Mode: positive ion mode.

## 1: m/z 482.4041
89.0609, 10
104.1070, 3
133.0861, 17
177.1113, 9
283.1756, 73 [C12H27O7+]
465.3782, 21 [C25H53O7+ (loss of NH3)]
482.4039, 100 [C25H56NO7+ precursor]
ID: C25H56NO7+; most likely C25H52O7 as [M+NH4]+. No structure assigned. Class: Organooxygen compounds. Confidence 0.94. Retention 120 s.
Chance of each structure for C25H52O7 [M+NH4]+: 0.22 CCCCCCCCCCCCCOCCOCCOCCOCCOCCOCCO; 0.10 CCCCCCCCCCCC(C)OCCOCCOCCOCCOCCOCCO (in silico); 0.68 not listed

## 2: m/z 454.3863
282.2803, 8 [C18H36NO+]
313.2745, 100 [C19H37O3+]
393.2385, 8
409.3314, 11 [C25H45O4+ (loss of C2H7N)]
436.2858, 31
454.3895, 32 [C27H52NO4+ precursor]
ID: Ion formula C27H52NO4+; adduct and structure open. Confidence 0.94. Retention 117 s.

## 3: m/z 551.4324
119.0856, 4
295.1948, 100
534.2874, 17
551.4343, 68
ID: Unassigned. Retention 135 s.

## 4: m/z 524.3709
86.0980, 5
104.1073, 16 [C5H14NO+]
125.0003, 8 [C2H6O4P+]
166.0627, 3 [C5H13NO3P+]
184.0726, 53 [C5H15NO4P+]
258.1101, 5 [C8H21NO6P+]
341.3055, 11 [C21H41O3+]
447.2872, 5 [C23H44O6P+ (loss of C3H11NO)]
506.3595, 66 [C26H53NO6P+ (loss of H2O)]
522.6967, 4
524.3693, 100 [C26H55NO7P+ precursor]
ID: [M+H]+ of LPC 18:0, C26H54NO7P (rule-based lipid annotation). Retention 148 s.

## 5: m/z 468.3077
283.1721, 6
296.2940, 4 [C19H38NO+]
327.2900, 72 [C20H39O3+]
407.2548, 10 [C20H40O6P+ (loss of C2H7NO)]
450.2950, 26
451.3740, 5
468.3090, 100 [C22H47NO7P+ precursor]
ID: LPE 17:0, C22H46NO7P, [M+H]+; lysophosphatidylethanolamine by its class-specific fragments. The spectrum gives chain length, not branching or attachment site. Retention 125 s.

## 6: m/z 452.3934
89.0617, 15
133.0869, 18
177.1125, 7
239.1491, 100 [C10H23O6+]
435.3666, 39 [C24H51O6+ (loss of NH3)]
452.3920, 90 [C24H54NO6+ precursor]
ID: C24H54NO6+; most likely C24H50O6 as [M+NH4]+. No structure assigned. Class: Organooxygen compounds. Confidence 0.98. Retention 148 s.
Chance of each structure for C24H50O6 [M+NH4]+: 0.43 CCCCCCCCCCCCCCOCCOCCOCCOCCOCCO; 0.05 CCCCCCCCCCCCC(C)OCCOCCOCCOCCOCCO (in silico); 0.52 not listed

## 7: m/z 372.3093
67.0561, 6
81.0716, 8
95.0870, 10
109.1015, 7 [C8H13+]
121.1021, 6 [C9H13+]
123.1183, 6
161.1325, 9 [C12H17+]
165.1623, 5
175.1483, 8 [C13H19+]
245.2267, 54 [C18H29+]
263.2368, 94 [C18H31O+]
337.2747, 100 [C21H37O3+ (loss of H2O + NH3)]
355.2843, 61 [C21H39O4+ (loss of NH3)]
372.3124, 33 [C21H42NO4+ precursor]
ID: [M+NH4]+ of MG 18:2, C21H38O4. Confidence 0.96. Retention 130 s.

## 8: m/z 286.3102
255.2095, 17
268.2992, 100 [C18H38N+ (loss of H2O)]
269.2494, 5
286.3108, 71 [C18H40NO+ precursor]
ID: C18H40NO+; most likely C18H39NO as [M+H]+. No structure assigned. Confidence 0.97. Retention 150 s.

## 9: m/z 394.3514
89.0609, 17
133.0866, 16
151.0963, 5 [C6H15O4+]
177.1124, 6
195.1229, 100 [C8H19O5+]
377.3260, 65 [C21H45O5+ (loss of NH3)]
394.3529, 43 [C21H48NO5+ precursor]
ID: C21H48NO5+; most likely C21H44O5 as [M+NH4]+. No structure assigned. Class: Organooxygen compounds. Confidence 0.95. Retention 128 s.
Chance of each structure for C21H44O5 [M+NH4]+: 0.26 2-[2-[2-(2-tridecoxyethoxy)ethoxy]ethoxy]ethanol, CCCCCCCCCCCCCOCCOCCOCCOCCO; 0.03 2-[2-[2-[2-(11-methyldodecoxy)ethoxy]ethoxy]ethoxy]ethanol, CC(C)CCCCCCCCCCOCCOCCOCCOCCO; 0.71 not listed

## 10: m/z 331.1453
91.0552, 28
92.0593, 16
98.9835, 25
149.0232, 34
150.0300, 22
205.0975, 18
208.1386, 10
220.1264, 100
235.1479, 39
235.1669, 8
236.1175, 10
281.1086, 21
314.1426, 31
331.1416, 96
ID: Unknown. Retention 143 s.

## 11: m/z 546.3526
104.1080, 15 [C5H14NO+]
146.9821, 8 [C2H5NaO4P+]
341.3058, 14 [C21H41O3+]
487.2787, 100 [C23H45NaO7P+ (loss of C3H9N)]
546.3517, 83 [C26H54NNaO7P+ precursor]
ID: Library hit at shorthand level: LPC 18:0 | C26H54NO7P | [M+Na]+. Compound class: lysophosphatidylcholine. Retention 148 s.

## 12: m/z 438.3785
89.0612, 15
133.0861, 23
177.1119, 6
239.1488, 100 [C10H23O6+]
266.2846, 6
421.3529, 46 [C23H49O6+ (loss of NH3)]
438.3786, 81 [C23H52NO6+ precursor]
ID: C23H52NO6+; most likely C23H48O6 as [M+NH4]+. No structure assigned. Class: Organooxygen compounds. Confidence 0.98. Retention 125 s.
Chance of each structure for C23H48O6 [M+NH4]+: 0.20 2-[2-[2-[2-(2-tridecoxyethoxy)ethoxy]ethoxy]ethoxy]ethanol, CCCCCCCCCCCCCOCCOCCOCCOCCOCCO; 0.08 CCCCCCCCCCCC(C)OCCOCCOCCOCCOCCO (in silico); 0.03 CC(C)CC(C)CCCC(C)CCOCCOCCOCCOCCOCCO; 0.69 not listed

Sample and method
Method: positive mode
Run type: pooled QC
Data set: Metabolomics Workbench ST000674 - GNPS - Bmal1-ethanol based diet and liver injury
